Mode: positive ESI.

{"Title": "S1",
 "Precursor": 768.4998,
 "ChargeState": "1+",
 "peaks": [[81.0706, 49, "C6H9+"], [87.0448, 158, "C4H7O2+"], [89.0603, 1000, "C4H9O2+"], [99.0810, 165, "C6H11O+"], [131.0702, 53, "C6H11O3+"], [133.0862, 735, "C6H13O3+"], [143.1073, 53, "C8H15O2+"], [177.1125, 172, "C8H17O4+"], [187.1345, 54, "C10H19O3+"]]}
Likely formula C34H70O17 ([M+NH4]+, ion C34H74NO17+). tR 3.7 min.
Chance of each structure for C34H70O17 [M+NH4]+: CCC(CO)(COCCOCCOCCOCCOCCOCCOCCO)COCCOCCOCCOCCOCCOCCOCCO (in silico): 7%; CCC(COCCOCCOCCOCCO)(COCCOCCOCCOCCOCCO)COCCOCCOCCOCCOCCO (in silico): 4%; something else: 89%

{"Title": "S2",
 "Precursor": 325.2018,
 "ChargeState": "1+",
 "peaks": [[107.0860, 771, "C8H11+"], [149.0963, 1000, "C10H13O+"], [159.1172, 684, "C12H15+"], [161.0962, 659, "C11H13O+"], [187.1122, 826], [191.1073, 670, "C12H15O2+"], [205.0861, 763], [205.1224, 841, "C13H17O2+"], [217.1589, 699, "C15H21O+"], [219.1016, 770], [233.1167, 717], [247.0964, 918], [247.1331, 660, "C15H19O3+"], [307.1199, 678]]}
The ion is C18H29O5+. Another ion of the same compound would help confirm this. tR 3.7 min.

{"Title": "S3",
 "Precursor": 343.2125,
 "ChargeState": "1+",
 "peaks": [[107.0860, 678, "C8H11+"], [119.0859, 490, "C9H11+"], [139.0756, 663, "C8H11O2+"], [149.0964, 638, "C10H13O+"], [159.1171, 590, "C12H15+"], [179.1069, 1000, "C11H15O2+"], [205.1227, 849], [217.1591, 754, "C15H21O+"], [221.1537, 795, "C14H21O2+"], [233.1171, 543], [245.1541, 546, "C16H21O2+"], [251.1280, 830], [289.1798, 601, "C18H25O3+"], [307.1905, 543, "C18H27O4+"]]}
Likely formula C18H30O6 ([M+H]+, ion C18H31O6+). tR 3.7 min.

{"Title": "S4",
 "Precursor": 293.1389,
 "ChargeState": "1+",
 "peaks": [[159.0806, 296, "C11H11O+"], [173.0964, 462, "C12H13O+"], [187.0755, 361, "C12H11O2+"], [187.1119, 490, "C13H15O+"], [205.0861, 300, "C12H13O3+"], [215.0708, 290, "C13H11O3+"], [215.1066, 454, "C14H15O2+"], [229.1228, 490, "C15H17O2+"], [233.0452, 310], [233.0807, 530, "C13H13O4+"], [233.1170, 561, "C14H17O3+"], [247.1335, 395, "C15H19O3+"], [275.1297, 680, "C16H19O4+"], [293.1398, 1000, "precursor"]]}
The ion is C16H21O5+. tR 3.7 min.

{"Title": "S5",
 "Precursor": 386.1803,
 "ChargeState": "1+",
 "peaks": [[231.1019, 385], [273.1132, 464, "C16H17O4+"], [291.0873, 335, "C15H15O6+"], [291.1232, 576, "C16H19O5+"], [305.1389, 535, "C17H21O5+"], [319.1183, 498, "C17H19O6+"], [323.1498, 434, "C17H23O6+"], [333.1335, 639, "C18H21O6+"], [333.1705, 351], [337.1292, 445, "C17H21O7+"], [351.1070, 334], [351.1444, 1000, "C18H23O7+"], [351.1816, 388], [369.1567, 364, "C18H25O8+"]]}
Likely formula C18H24O8 ([M+NH4]+, ion C18H28NO8+). tR 3.8 min.

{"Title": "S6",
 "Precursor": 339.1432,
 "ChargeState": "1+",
 "peaks": [[173.0965, 750, "C12H13O+"], [201.0917, 612, "C13H13O2+"], [215.1077, 671, "C14H15O2+"], [219.0657, 598, "C12H11O4+"], [219.1009, 563], [233.1169, 587], [243.1019, 650, "C15H15O3+"], [247.0599, 567], [247.0959, 641], [261.1136, 1000, "C15H17O4+"], [279.1224, 584, "C15H19O5+"], [289.1091, 661, "C16H17O5+"], [321.1350, 814, "C17H21O6+"], [339.1434, 806, "precursor"]]}
The ion is C17H23O7+. tR 3.8 min.

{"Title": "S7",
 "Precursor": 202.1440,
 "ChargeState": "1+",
 "peaks": [[79.0549, 89, "C6H7+"], [83.0862, 122, "C6H11+"], [93.0705, 54, "C7H9+"], [97.1018, 391, "C7H13+"], [107.0860, 360, "C8H11+"], [124.1124, 122, "C8H14N+"], [125.0964, 541, "C8H13O+"], [135.0807, 276, "C9H11O+"], [142.1228, 149, "C8H16NO+"], [152.1072, 178, "C9H14NO+"], [153.0912, 232, "C9H13O2+"], [170.1177, 1000, "C9H16NO2+"]]}
Likely formula C10H19NO3 ([M+H]+, ion C10H20NO3+). Likely class: Fatty Acyls. tR 3.8 min.
Chance of each structure for C10H19NO3 [M+H]+: methyl 9-amino-9-oxononanoate, COC(=O)CCCCCCCC(N)=O: 42%; 10-amino-10-oxodecanoic acid, NC(=O)CCCCCCCCC(=O)O: 3%; 8-amino-3,6-dimethyl-8-oxooctanoic acid, CC(CCC(C)CC(=O)O)CC(N)=O: 3%; something else: 52%

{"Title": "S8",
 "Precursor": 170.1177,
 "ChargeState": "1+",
 "peaks": [[79.0550, 459, "C6H7+"], [81.0706, 154, "C6H9+"], [83.0862, 593, "C6H11+"], [93.0705, 207, "C7H9+"], [97.1018, 1000, "C7H13+"], [100.1126, 137, "C6H14N+"], [107.0860, 924, "C8H11+"], [124.1124, 479, "C8H14N+"], [125.0964, 881, "C8H13O+"], [135.0806, 372, "C9H11O+"], [142.1228, 264, "C8H16NO+"], [152.1065, 128], [153.0911, 159, "C9H13O2+"], [170.1176, 495, "precursor"]]}
The ion is C9H16NO2+. May be an in-source fragment. tR 3.8 min.

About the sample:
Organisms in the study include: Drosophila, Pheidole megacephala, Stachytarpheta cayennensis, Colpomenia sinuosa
MS platform: Q Exactive
Preparation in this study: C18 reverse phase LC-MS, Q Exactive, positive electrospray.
Latitude and longitude as deposited: 21.62 N, 158.02 W
Material: seawater dissolved organic matter
Method: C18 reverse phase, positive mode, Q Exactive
Extract: methanol (100%)
Study: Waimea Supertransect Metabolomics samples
